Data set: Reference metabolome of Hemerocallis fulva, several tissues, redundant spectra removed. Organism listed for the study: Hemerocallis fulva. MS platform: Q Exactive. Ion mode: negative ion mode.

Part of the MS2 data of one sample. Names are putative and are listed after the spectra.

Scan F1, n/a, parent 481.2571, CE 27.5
Top (>60%): 245.0428 [C6H14O8P-]	253.2170 [C16H29O2-]
High (25-60%): 78.9577	152.9949	481.2570 [C22H42O9P- (precursor)]
Mid (5-25%): 171.0056 [C3H8O6P-]	254.2203
Low (<5%): 227.0311
Scan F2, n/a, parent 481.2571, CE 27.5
Top (>60%): 152.9948	245.0428 [C6H14O8P-]	253.2170 [C16H29O2-]
High (25-60%): 78.9577	481.2560 [C22H42O9P- (precursor)]
Mid (5-25%): 171.0054	255.2326 [C16H31O2-]	256.2359
Scan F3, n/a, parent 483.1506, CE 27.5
Top (>60%): 215.0708 [C13H11O3-]
High (25-60%): 93.0333	159.0443 [C10H7O2-]	191.0553 [C7H11O6-]	233.0814 [C13H13O4-]	433.1140 [C21H21O10- loss of CH6O2]
Mid (5-25%): 109.0283	173.0447	185.0596	259.0610 [C14H11O5-]
Scan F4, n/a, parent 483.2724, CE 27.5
Top (>60%): 255.2326 [C16H31O2-]
High (25-60%): 483.2725 [C22H44O9P- (precursor)]
Mid (5-25%): 78.9577	152.9948	256.2360
Scan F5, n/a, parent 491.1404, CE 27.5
Top (>60%): 251.0558 [C12H11O6-]	281.0663 [C13H13O7-]
High (25-60%): 209.0448 [C10H9O5-]
Mid (5-25%): 123.0440	167.0342 [C8H7O4-]	221.0448 [C11H9O5-]	239.0558 [C11H11O6-]	311.0772 [C14H15O8-]	371.0980 [C16H19O10-]	491.1400 [C20H27O14- (precursor)]

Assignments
F1 (481.2571): [M-H]- of LPG 16:1, C22H43O9P (rule-based lipid annotation).
F2 (481.2571): lysophosphatidylglycerol; LPG 16:1; C22H43O9P; [M-H]-.
F3 (483.1506): The ion is C22H27O12-. Confidence 0.97.
F4 (483.2724): [M-H]- of LPG 16:0, C22H45O9P (rule-based lipid annotation).
F5 (491.1404): Ion C20H27O14-, likely [M-H]- of C20H28O14; structure open. Likely class: Organooxygen compounds. Confidence 1.00.
Chance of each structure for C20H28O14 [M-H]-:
  CC(=O)c1c(O)c(C2OC(CO)C(O)C(O)C2O)c(O)c(C2OC(CO)C(O)C(O)C2O)c1O 0.49
  not listed 0.51
